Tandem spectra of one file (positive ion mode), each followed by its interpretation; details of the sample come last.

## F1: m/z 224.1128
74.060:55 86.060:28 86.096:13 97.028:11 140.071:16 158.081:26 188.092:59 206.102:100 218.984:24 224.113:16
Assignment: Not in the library, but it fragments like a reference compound (CC(NC(C=O)C(O)C(O)C(O)CO)C(O)O) offset by -30.0106 = -CH2O. Formula C8H17NO6, [M+H]+. The link is tentative. RT 16 s.
Peaks: 74.060 = C3H8NO+; 86.060 = C4H8NO+; 97.028 = C5H5O2+; 140.071 = C7H10NO2+; 158.081 = C7H12NO3+; 188.092 = C8H14NO4+; 206.102 = C8H16NO5+; 224.113 = C8H18NO6+ (precursor)

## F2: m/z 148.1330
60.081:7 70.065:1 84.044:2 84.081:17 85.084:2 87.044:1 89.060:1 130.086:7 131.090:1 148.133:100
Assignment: The ion is C7H18NO2+. RT 17 s.
Possible structures for C7H18NO2 [M]+ (probability): 2,2-dimethoxyethyl(trimethyl)azanium, COC(C[N+](C)(C)C)OC (0.10); 2,4-dihydroxybutyl(trimethyl)azanium, C[N+](C)(C)CC(O)CCO (0.09); 2-(2-hydroxyethoxy)ethyl-trimethylazanium, C[N+](C)(C)CCOCCO (0.05); CC(O)C(O)C[N+](C)(C)C (in silico) (0.04); none of these (0.72)
Peaks: 60.081 = C3H10N+; 70.065 = C4H8N+; 84.081 = C5H10N+; 148.133 = C7H18NO2+ (precursor)

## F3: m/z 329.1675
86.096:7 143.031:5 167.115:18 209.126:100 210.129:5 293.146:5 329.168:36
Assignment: Ion C13H26N2NaO6+, likely [M+Na]+ of C13H26N2O6; structure open. RT 18 s.
Possible structures for C13H26N2O6 [M+Na]+ (probability): CC(=O)NCCCCCNC(C=O)C(O)C(O)C(O)CO (in silico) (0.05); CC(=O)NCCCCCNC1OC(CO)C(O)C(O)C1O (in silico) (0.05); CC(=O)NCCCCCNC1C(O)OC(CO)C(O)C1O (in silico) (0.03); none of these (0.87)
Peaks: 86.096 = C5H12N+; 143.031 = C4H8NaO4+; 167.115 = C7H16N2NaO+; 209.126 = C9H18N2NaO2+; 329.168 = C13H26N2NaO6+ (precursor)

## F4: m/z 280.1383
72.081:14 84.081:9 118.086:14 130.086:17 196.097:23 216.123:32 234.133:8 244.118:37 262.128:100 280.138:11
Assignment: Level 3: related to the [M+H]+ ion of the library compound, CC(C)CC(NC(C=O)C(O)C(O)C(O)CO)C(=O)O, with -CH2 (-14.0157 Da). Ion C11H22NO7+, neutral C11H21NO7. The link is tentative. RT 21 s.
Peaks: 72.081 = C4H10N+; 118.086 = C5H12NO2+; 196.097 = C10H14NO3+; 216.123 = C10H18NO4+; 234.133 = C10H20NO5+; 244.118 = C11H18NO5+; 262.128 = C11H20NO6+; 280.138 = C11H22NO7+ (precursor)

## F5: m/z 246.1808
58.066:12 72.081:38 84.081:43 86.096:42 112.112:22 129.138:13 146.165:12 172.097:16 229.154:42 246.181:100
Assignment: Ion C11H24N3O3+, likely [M+H]+ of C11H23N3O3; structure open. Likely class: Carboxylic acids and derivatives. RT 21 s.
Possible structures for C11H23N3O3 [M+H]+ (probability): N8-succinylspermidine, NCCCNCCCCNC(=O)CCC(=O)O (0.45); none of these (0.55)
Peaks: 58.066 = C3H8N+; 72.081 = C4H10N+; 84.081 = C5H10N+; 86.096 = C5H12N+; 112.112 = C7H14N+; 129.138 = C7H17N2+; 146.165 = C7H20N3+; 172.097 = C8H14NO3+; 229.154 = C11H21N2O3+; 246.181 = C11H24N3O3+ (precursor)

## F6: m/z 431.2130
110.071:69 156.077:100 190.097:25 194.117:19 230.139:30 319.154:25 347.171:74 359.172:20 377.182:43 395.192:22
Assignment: Ion C18H31N4O8+, likely [M+H]+ of C18H30N4O8; structure open. Likely class: Carboxylic acids and derivatives. RT 21 s.
Possible structures for C18H30N4O8 [M+H]+ (probability): CC(C)CC(NCC(=O)C(O)C(O)C(O)CO)C(=O)NC(Cc1cnc[nH]1)C(=O)O (in silico) (0.06); CCC(C)C(NCC(=O)C(O)C(O)C(O)CO)C(=O)NC(Cc1cnc[nH]1)C(=O)O (in silico) (0.04); none of these (0.90)
Peaks: 110.071 = C5H8N3+; 156.077 = C6H10N3O2+; 190.097 = C10H12N3O+; 194.117 = C11H16NO2+; 230.139 = C11H20NO4+; 319.154 = C16H21N3O4+•; 377.182 = C18H25N4O5+; 395.192 = C18H27N4O6+

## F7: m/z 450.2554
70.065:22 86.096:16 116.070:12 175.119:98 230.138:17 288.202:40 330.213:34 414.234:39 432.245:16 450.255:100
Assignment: Ion C18H36N5O8+, likely [M+H]+ of C18H35N5O8; structure open. Likely class: Carboxylic acids and derivatives. RT 22 s.
Peaks: 70.065 = C4H8N+; 86.096 = C5H12N+; 116.070 = C5H10NO2+; 175.119 = C6H15N4O2+; 230.138 = C11H20NO4+; 288.202 = C12H26N5O3+; 330.213 = C14H28N5O4+; 414.234 = C18H32N5O6+; 432.245 = C18H34N5O7+; 450.255 = C18H36N5O8+ (precursor)

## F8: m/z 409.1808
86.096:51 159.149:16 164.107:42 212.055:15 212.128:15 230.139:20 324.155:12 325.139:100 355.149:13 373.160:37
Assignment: Ion C16H29N2O10+, likely [M+H]+ of C16H28N2O10; structure open. Likely class: Carboxylic acids and derivatives. RT 23 s.
Possible structures for C16H28N2O10 [M+H]+ (probability): N-(1-deoxyfructos-1-yl)-isoleucyl-aspartate, CCC(C)C(NCC1(O)OCC(O)C(O)C1O)C(=O)NC(CC(=O)O)C(=O)O (0.24); CC(C)CC(NCC(=O)C(O)C(O)C(O)CO)C(=O)NC(CC(=O)O)C(=O)O (in silico) (0.04); none of these (0.72)
Peaks: 86.096 = C5H12N+; 159.149 = C8H19N2O+; 164.107 = C10H14NO+; 212.055 = C9H10NO5+; 212.128 = C11H18NO3+; 230.139 = C11H20NO4+; 325.139 = C15H21N2O6+; 355.149 = C16H23N2O7+; 373.160 = C16H25N2O8+

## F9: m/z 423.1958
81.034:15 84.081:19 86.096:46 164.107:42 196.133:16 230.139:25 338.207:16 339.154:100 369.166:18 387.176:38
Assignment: Ion C17H31N2O10+, likely [M+H]+ of C17H30N2O10; structure open. Likely class: Carboxylic acids and derivatives. RT 25 s.
Possible structures for C17H30N2O10 [M+H]+ (probability): N-Fructosyl isoleucylglutamate, CCC(C)C(NCC1(O)OCC(O)C(O)C1O)C(=O)NC(CCC(=O)O)C(=O)O (0.14); CC(C)CC(NCC(=O)C(O)C(O)C(O)CO)C(=O)NC(CCC(=O)O)C(=O)O (in silico) (0.10); none of these (0.76)
Peaks: 81.034 = C5H5O+; 84.081 = C5H10N+; 86.096 = C5H12N+; 164.107 = C10H14NO+; 196.133 = C11H18NO2+; 230.139 = C11H20NO4+; 339.154 = C16H23N2O6+; 369.166 = C17H25N2O7+; 387.176 = C17H27N2O8+

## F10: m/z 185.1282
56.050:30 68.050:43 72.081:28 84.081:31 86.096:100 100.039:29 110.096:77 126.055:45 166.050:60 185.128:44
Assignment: The ion is C9H17N2O2+. RT 25 s.
Peaks: 56.050 = C3H6N+; 68.050 = C4H6N+; 72.081 = C4H10N+; 84.081 = C5H10N+; 86.096 = C5H12N+; 100.039 = C4H6NO2+; 110.096 = C7H12N+; 126.055 = C6H8NO2+; 185.128 = C9H17N2O2+ (precursor)

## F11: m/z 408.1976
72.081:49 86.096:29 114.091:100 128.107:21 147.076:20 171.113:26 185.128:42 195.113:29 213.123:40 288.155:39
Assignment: Ion C16H30N3O9+, likely [M+H]+ of C16H29N3O9; structure open. RT 27 s.
Peaks: 72.081 = C4H10N+; 86.096 = C5H12N+; 114.091 = C6H12NO+; 128.107 = C7H14NO+; 147.076 = C5H11N2O3+; 171.113 = C8H15N2O2+; 185.128 = C9H17N2O2+; 195.113 = C10H15N2O2+; 213.123 = C10H17N2O3+; 288.155 = C12H22N3O5+

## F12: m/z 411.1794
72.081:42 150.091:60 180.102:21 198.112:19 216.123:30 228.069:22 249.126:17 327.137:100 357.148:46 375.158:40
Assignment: Ion C16H31N2O8S+, likely [M+H]+ of C16H30N2O8S; structure open. Likely class: Carboxylic acids and derivatives. RT 31 s.
Possible structures for C16H30N2O8S [M+H]+ (probability): CSCCC(NC(=O)C(NCC(=O)C(O)C(O)C(O)CO)C(C)C)C(=O)O (in silico) (0.07); CSCCC(NC(=O)C(NCC1(O)OCC(O)C(O)C1O)C(C)C)C(=O)O (in silico) (0.03); none of these (0.90)
Peaks: 72.081 = C4H10N+; 150.091 = C9H12NO+; 180.102 = C10H14NO2+; 198.112 = C10H16NO3+; 216.123 = C10H18NO4+; 249.126 = C10H21N2O3S+; 327.137 = C15H23N2O4S+; 357.148 = C16H25N2O5S+; 375.158 = C16H27N2O6S+

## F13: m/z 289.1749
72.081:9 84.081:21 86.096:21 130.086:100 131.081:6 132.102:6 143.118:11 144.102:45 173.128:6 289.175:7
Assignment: Ion C13H25N2O5+, likely [M+H]+ of C13H24N2O5; structure open. RT 34 s.
Peaks: 72.081 = C4H10N+; 84.081 = C5H10N+; 86.096 = C5H12N+; 130.086 = C6H12NO2+; 131.081 = C5H11N2O2+; 132.102 = C6H14NO2+; 143.118 = C7H15N2O+; 144.102 = C7H14NO2+; 173.128 = C8H17N2O2+; 289.175 = C13H25N2O5+ (precursor)

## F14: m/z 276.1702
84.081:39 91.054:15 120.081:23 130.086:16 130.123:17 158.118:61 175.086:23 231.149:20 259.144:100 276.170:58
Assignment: The ion is C15H22N3O2+. Likely class: Carboxylic acids and derivatives. RT 34 s.
Possible structures for C15H21N3O2 [M+H]+ (probability): 3-(4-aminobutyl)-6-benzylpiperazine-2,5-dione, NCCCCC1NC(=O)C(Cc2ccccc2)NC1=O (0.41); none of these (0.59)
Peaks: 84.081 = C5H10N+; 91.054 = C7H7+; 120.081 = C8H10N+; 130.086 = C6H12NO2+; 130.123 = C7H16NO+; 158.118 = C8H16NO2+; 175.086 = C10H11N2O+; 231.149 = C14H19N2O+; 259.144 = C15H19N2O2+; 276.170 = C15H22N3O2+ (precursor)

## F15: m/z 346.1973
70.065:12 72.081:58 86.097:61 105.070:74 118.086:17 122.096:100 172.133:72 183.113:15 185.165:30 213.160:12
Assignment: Ion C15H28N3O6+, likely [M+H]+ of C15H27N3O6; structure open. RT 37 s.
Peaks: 70.065 = C4H8N+; 72.081 = C4H10N+; 86.097 = C5H12N+; 105.070 = C8H9+; 118.086 = C5H12NO2+; 122.096 = C8H12N+; 172.133 = C9H18NO2+; 183.113 = C9H15N2O2+; 185.165 = C10H21N2O+; 213.160 = C11H21N2O2+

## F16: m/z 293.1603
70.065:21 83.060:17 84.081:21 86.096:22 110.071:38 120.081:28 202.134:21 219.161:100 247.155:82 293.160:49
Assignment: Ion C14H21N4O3+, likely [M+H]+ of C14H20N4O3; structure open. Likely class: Carboxylic acids and derivatives. RT 40 s.
Peaks: 70.065 = C4H8N+; 83.060 = C4H7N2+; 84.081 = C5H10N+; 86.096 = C5H12N+; 110.071 = C5H8N3+; 120.081 = C8H10N+; 202.134 = C12H16N3+; 219.161 = C12H19N4+; 247.155 = C13H19N4O+; 293.160 = C14H21N4O3+ (precursor)

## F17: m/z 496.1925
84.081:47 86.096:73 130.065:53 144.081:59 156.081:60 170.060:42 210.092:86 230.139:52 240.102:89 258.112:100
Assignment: Ion C22H30N3O10+, likely [M+H]+ of C22H29N3O10; structure open. RT 43 s.
Possible structures for C22H29N3O10 [M+H]+ (probability): NC(Cc1cn(C2OC(CO)C(O)C(O)C2O)c2ccccc12)C(=O)NC(CCC(=O)O)C(=O)O (in silico) (0.11); none of these (0.89)
Peaks: 84.081 = C5H10N+; 86.096 = C5H12N+; 130.065 = C9H8N+; 144.081 = C10H10N+; 156.081 = C11H10N+; 170.060 = C11H8NO+; 210.092 = C14H12NO+; 230.139 = C11H20NO4+; 240.102 = C15H14NO2+; 258.112 = C15H16NO3+

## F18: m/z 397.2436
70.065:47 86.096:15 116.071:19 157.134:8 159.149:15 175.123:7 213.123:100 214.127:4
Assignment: Ion C19H33N4O5+, likely [M+H]+ of C19H32N4O5; structure open. Likely class: Polypeptides. RT 47 s.
Possible structures for C19H32N4O5 [M+H]+ (probability): CC(C)CC(NC(=O)C(C)N)C(=O)N1CCCC1C(=O)N1CCCC1C(=O)O (in silico) (0.09); CCC(C)C(NC(=O)C(C)N)C(=O)N1CCCC1C(=O)N1CCCC1C(=O)O (in silico) (0.07); CC(C)CC(N)C(=O)NC(C)C(=O)N1CCCC1C(=O)N1CCCC1C(=O)O (in silico) (0.03); none of these (0.81)
Peaks: 70.065 = C4H8N+; 86.096 = C5H12N+; 116.071 = C5H10NO2+; 157.134 = C8H17N2O+; 159.149 = C8H19N2O+; 175.123 = C11H15N2+; 213.123 = C10H17N2O3+

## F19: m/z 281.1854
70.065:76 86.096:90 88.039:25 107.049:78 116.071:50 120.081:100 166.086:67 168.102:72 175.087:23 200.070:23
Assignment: Tentative composition C15H25N2O3+. RT 54 s.
Peaks: 70.065 = C4H8N+; 86.096 = C5H12N+; 88.039 = C3H6NO2+; 107.049 = C7H7O+; 116.071 = C5H10NO2+; 120.081 = C8H10N+; 166.086 = C9H12NO2+; 168.102 = C9H14NO2+

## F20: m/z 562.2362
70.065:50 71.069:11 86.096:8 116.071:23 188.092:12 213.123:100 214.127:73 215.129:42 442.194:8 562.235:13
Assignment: Ion C25H37N3NaO10+, likely [M+Na]+ of C25H37N3O10; structure open. Likely class: Carboxylic acids and derivatives. RT 56 s.
Possible structures for C25H37N3O10 [M+Na]+ (probability): CC(C)C(NCC(=O)C(O)C(O)C(O)CO)C(=O)NC(Cc1ccc(O)cc1)C(=O)N1CCCC1C(=O)O (in silico) (0.11); none of these (0.89)
Peaks: 70.065 = C4H8N+; 86.096 = C5H12N+; 116.071 = C5H10NO2+; 188.092 = C8H14NO4+; 213.123 = C10H17N2O3+; 215.129 = C11H19O4+; 442.194 = C21H29N3NaO6+; 562.235 = C25H37N3NaO10+ (precursor)

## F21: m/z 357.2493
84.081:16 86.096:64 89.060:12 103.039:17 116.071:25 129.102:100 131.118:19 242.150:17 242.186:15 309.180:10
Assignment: Ion C17H33N4O4+, likely [M+H]+ of C17H32N4O4; structure open. RT 57 s.
Peaks: 84.081 = C5H10N+; 86.096 = C5H12N+; 103.039 = C4H7O3+; 116.071 = C5H10NO2+; 129.102 = C6H13N2O+; 131.118 = C6H15N2O+; 242.150 = C11H20N3O3+; 242.186 = C12H24N3O2+

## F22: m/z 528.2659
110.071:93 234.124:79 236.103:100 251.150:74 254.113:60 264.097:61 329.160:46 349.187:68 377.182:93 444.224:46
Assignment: Ion C23H38N5O9+, likely [M+H]+ of C23H37N5O9; structure open. Likely class: Carboxylic acids and derivatives. RT 61 s.
Possible structures for C23H37N5O9 [M+H]+ (probability): CC(C)CC(NC(=O)C(Cc1cnc[nH]1)NCC(=O)C(O)C(O)C(O)CO)C(=O)N1CCCC1C(=O)O (in silico) (0.15); CCC(C)C(NC(=O)C(Cc1cnc[nH]1)NCC(=O)C(O)C(O)C(O)CO)C(=O)N1CCCC1C(=O)O (in silico) (0.05); none of these (0.80)
Peaks: 110.071 = C5H8N3+; 234.124 = C12H16N3O2+; 236.103 = C11H14N3O3+; 254.113 = C11H16N3O4+; 264.097 = C12H14N3O4+; 329.160 = C16H25O7+

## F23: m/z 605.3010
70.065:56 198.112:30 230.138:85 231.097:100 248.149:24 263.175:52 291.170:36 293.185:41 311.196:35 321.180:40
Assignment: Ion C26H45N4O12+, likely [M+H]+ of C26H44N4O12; structure open. Likely class: Carboxylic acids and derivatives. RT 64 s.
Peaks: 70.065 = C4H8N+; 198.112 = C10H16NO3+; 230.138 = C11H20NO4+; 231.097 = C9H15N2O5+; 248.149 = C11H22NO5+; 263.175 = C15H23N2O2+; 291.170 = C16H23N2O3+; 293.185 = C16H25N2O3+; 311.196 = C16H27N2O4+; 321.180 = C17H25N2O4+

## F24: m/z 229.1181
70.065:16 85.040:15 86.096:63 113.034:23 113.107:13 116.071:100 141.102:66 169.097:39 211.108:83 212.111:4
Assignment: Ion C10H17N2O4+, likely [M+H]+ of C10H16N2O4; structure open. Likely class: Carboxylic acids and derivatives. RT 65 s.
Possible structures for C10H16N2O4 [M+H]+ (probability): CC(C)CC1NC(=O)C(CC(=O)O)NC1=O (0.17); 2-(5-butan-2-yl-3,6-dioxopiperazin-2-yl)acetic acid, CCC(C)C1NC(=O)C(CC(=O)O)NC1=O (in silico) (0.04); none of these (0.79)
Peaks: 70.065 = C4H8N+; 85.040 = C3H5N2O+; 86.096 = C5H12N+; 113.034 = C4H5N2O2+; 113.107 = C6H13N2+; 116.071 = C5H10NO2+; 141.102 = C7H13N2O+; 169.097 = C8H13N2O2+; 211.108 = C10H15N2O3+

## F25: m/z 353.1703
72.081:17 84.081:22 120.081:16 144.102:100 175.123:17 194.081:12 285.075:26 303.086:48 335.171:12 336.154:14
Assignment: Ion C17H25N2O6+, likely [M+H]+ of C17H24N2O6; structure open. Likely class: Carboxylic acids and derivatives. RT 66 s.
Peaks: 72.081 = C4H10N+; 84.081 = C5H10N+; 120.081 = C8H10N+; 144.102 = C7H14NO2+; 175.123 = C11H15N2+; 194.081 = C10H12NO3+

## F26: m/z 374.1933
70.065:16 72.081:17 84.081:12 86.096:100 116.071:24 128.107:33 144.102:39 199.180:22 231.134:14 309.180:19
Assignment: Ion C16H28N3O7+, likely [M+H]+ of C16H27N3O7; structure open. Likely class: Carboxylic acids and derivatives. RT 73 s.
Peaks: 70.065 = C4H8N+; 72.081 = C4H10N+; 84.081 = C5H10N+; 86.096 = C5H12N+; 116.071 = C5H10NO2+; 128.107 = C7H14NO+; 144.102 = C7H14NO2+; 199.180 = C11H23N2O+; 231.134 = C10H19N2O4+

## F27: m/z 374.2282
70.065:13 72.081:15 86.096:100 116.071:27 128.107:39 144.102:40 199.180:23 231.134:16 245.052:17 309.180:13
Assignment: Ion C17H32N3O6+, likely [M+H]+ of C17H31N3O6; structure open. RT 76 s.
Peaks: 70.065 = C4H8N+; 72.081 = C4H10N+; 86.096 = C5H12N+; 116.071 = C5H10NO2+; 128.107 = C7H14NO+; 144.102 = C7H14NO2+; 199.180 = C11H23N2O+; 231.134 = C10H19N2O4+; 309.180 = C16H25N2O4+

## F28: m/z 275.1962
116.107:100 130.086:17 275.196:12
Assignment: Ion C13H27N2O4+, likely [M+H]+ of C13H26N2O4; structure open. Likely class: Carboxylic acids and derivatives. RT 77 s.
Peaks: 116.107 = C6H14NO+; 130.086 = C6H12NO2+; 275.196 = C13H27N2O4+ (precursor)

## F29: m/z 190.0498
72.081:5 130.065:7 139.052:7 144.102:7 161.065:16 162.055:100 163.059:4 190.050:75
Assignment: Ion C10H8NO3+, likely [M+H]+ of C10H7NO3; structure open. RT 80 s.
Possible structures for C10H7NO3 [M+H]+ (probability): Kynurenic acid, O=C(O)c1cc(=O)c2ccccc2[nH]1 (0.39); (8-hydroxyquinolin-2-yl) formate, O=COc1ccc2cccc(O)c2n1 (0.08); 4-acetyl-1,3-benzoxazole-2-carbaldehyde, CC(=O)c1cccc2oc(C=O)nc12 (0.05); none of these (0.48)
Peaks: 162.055 = C9H8NO2+; 190.050 = C10H8NO3+ (precursor)

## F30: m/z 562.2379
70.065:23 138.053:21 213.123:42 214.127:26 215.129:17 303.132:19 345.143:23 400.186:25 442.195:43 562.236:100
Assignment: Ion C25H37N3NaO10+, likely [M+Na]+ of C25H37N3O10; structure open. Likely class: Carboxylic acids and derivatives. RT 86 s.
Possible structures for C25H37N3O10 [M+Na]+ (probability): CC(C)C(NCC(=O)C(O)C(O)C(O)CO)C(=O)NC(Cc1ccc(O)cc1)C(=O)N1CCCC1C(=O)O (in silico) (0.11); none of these (0.89)
Peaks: 70.065 = C4H8N+; 138.053 = C5H9NNaO2+; 213.123 = C10H17N2O3+; 215.129 = C11H19O4+; 303.132 = C14H20N2NaO4+; 442.195 = C21H29N3NaO6+; 562.236 = C25H37N3NaO10+ (precursor)

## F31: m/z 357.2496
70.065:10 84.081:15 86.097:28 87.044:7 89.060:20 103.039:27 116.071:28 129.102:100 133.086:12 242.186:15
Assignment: Ion C17H33N4O4+, likely [M+H]+ of C17H32N4O4; structure open. RT 88 s.
Peaks: 70.065 = C4H8N+; 84.081 = C5H10N+; 86.097 = C5H12N+; 87.044 = C4H7O2+; 103.039 = C4H7O3+; 116.071 = C5H10NO2+; 129.102 = C6H13N2O+; 242.186 = C12H24N3O2+

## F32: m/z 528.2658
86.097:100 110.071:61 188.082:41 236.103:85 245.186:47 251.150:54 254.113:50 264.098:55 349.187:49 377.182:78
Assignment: Ion C23H38N5O9+, likely [M+H]+ of C23H37N5O9; structure open. Likely class: Carboxylic acids and derivatives. RT 91 s.
Possible structures for C23H37N5O9 [M+H]+ (probability): CC(C)CC(NC(=O)C(Cc1cnc[nH]1)NCC(=O)C(O)C(O)C(O)CO)C(=O)N1CCCC1C(=O)O (in silico) (0.15); CCC(C)C(NC(=O)C(Cc1cnc[nH]1)NCC(=O)C(O)C(O)C(O)CO)C(=O)N1CCCC1C(=O)O (in silico) (0.05); none of these (0.80)
Peaks: 86.097 = C5H12N+; 110.071 = C5H8N3+; 188.082 = C10H10N3O+; 236.103 = C11H14N3O3+; 245.186 = C12H25N2O3+; 251.150 = C12H19N4O2+; 254.113 = C11H16N3O4+; 264.098 = C12H14N3O4+; 349.187 = C17H25N4O4+

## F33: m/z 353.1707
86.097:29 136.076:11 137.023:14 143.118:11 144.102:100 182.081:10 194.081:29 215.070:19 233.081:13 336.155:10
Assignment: Ion C17H25N2O6+, likely [M+H]+ of C17H24N2O6; structure open. Likely class: Carboxylic acids and derivatives. RT 97 s.
Peaks: 86.097 = C5H12N+; 136.076 = C8H10NO+; 137.023 = C7H5O3+; 143.118 = C7H15N2O+; 144.102 = C7H14NO2+; 182.081 = C9H12NO3+; 194.081 = C10H12NO3+; 233.081 = C13H13O4+

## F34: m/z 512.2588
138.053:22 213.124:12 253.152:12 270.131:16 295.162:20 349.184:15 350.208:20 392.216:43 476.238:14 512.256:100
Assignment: Ion C22H39N3NaO9+, likely [M+Na]+ of C22H39N3O9; structure open. Likely class: Carboxylic acids and derivatives. RT 99 s.
Peaks: 138.053 = C5H9NNaO2+; 213.124 = C10H17N2O3+; 253.152 = C11H22N2NaO3+; 270.131 = C11H21NNaO5+; 295.162 = C13H24N2NaO4+; 349.184 = C14H30NaO8+; 392.216 = C18H31N3NaO5+; 512.256 = C22H39N3NaO9+ (precursor)

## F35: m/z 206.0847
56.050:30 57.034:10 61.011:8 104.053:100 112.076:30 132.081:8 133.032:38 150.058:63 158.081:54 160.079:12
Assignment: [M+H]+ of C8H15NO3S; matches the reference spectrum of CCC(=O)NC(CCSC)C(=O)O. RT 105 s.
Peaks: 56.050 = C3H6N+; 57.034 = C3H5O+; 61.011 = C2H5S+; 104.053 = C4H10NS+; 112.076 = C6H10NO+; 133.032 = C5H9O2S+; 150.058 = C5H12NO2S+; 158.081 = C7H12NO3+; 160.079 = C7H14NOS+

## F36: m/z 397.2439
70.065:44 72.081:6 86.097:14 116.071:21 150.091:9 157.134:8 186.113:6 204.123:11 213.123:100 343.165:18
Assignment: Ion C19H33N4O5+, likely [M+H]+ of C19H32N4O5; structure open. Likely class: Polypeptides. RT 108 s.
Possible structures for C19H32N4O5 [M+H]+ (probability): CC(C)CC(NC(=O)C(C)N)C(=O)N1CCCC1C(=O)N1CCCC1C(=O)O (in silico) (0.09); CCC(C)C(NC(=O)C(C)N)C(=O)N1CCCC1C(=O)N1CCCC1C(=O)O (in silico) (0.07); CC(C)CC(N)C(=O)NC(C)C(=O)N1CCCC1C(=O)N1CCCC1C(=O)O (in silico) (0.03); none of these (0.81)
Peaks: 70.065 = C4H8N+; 72.081 = C4H10N+; 86.097 = C5H12N+; 116.071 = C5H10NO2+; 150.091 = C9H12NO+; 157.134 = C8H17N2O+; 186.113 = C9H16NO3+; 204.123 = C9H18NO4+; 213.123 = C10H17N2O3+

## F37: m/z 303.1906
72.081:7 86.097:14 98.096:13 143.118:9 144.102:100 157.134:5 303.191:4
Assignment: Ion C14H27N2O5+, likely [M+H]+ of C14H26N2O5; structure open. Likely class: Carboxylic acids and derivatives. RT 111 s.
Peaks: 72.081 = C4H10N+; 86.097 = C5H12N+; 98.096 = C6H12N+; 143.118 = C7H15N2O+; 144.102 = C7H14NO2+; 157.134 = C8H17N2O+; 303.191 = C14H27N2O5+ (precursor)

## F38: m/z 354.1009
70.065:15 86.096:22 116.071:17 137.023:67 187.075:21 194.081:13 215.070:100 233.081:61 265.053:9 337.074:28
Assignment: The ion is C16H20NO6S+. RT 113 s.
Peaks: 70.065 = C4H8N+; 86.096 = C5H12N+; 116.071 = C5H10NO2+; 137.023 = C7H5O3+; 187.075 = C12H11O2+; 194.081 = C10H12NO3+; 215.070 = C13H11O3+; 233.081 = C13H13O4+; 265.053 = C13H13O4S+; 337.074 = C16H17O6S+

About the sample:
Organism: Homo sapiens
Mass spectrometer: Q Exactive
Study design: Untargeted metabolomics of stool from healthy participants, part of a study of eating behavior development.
Material: stool
Method: C18 RP-UHPLC, Q Exactive, positive mode
Clinical group: healthy
Extract: ethanol-water (9:1)
Project: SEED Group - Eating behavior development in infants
Keywords: Metabolomics
Repository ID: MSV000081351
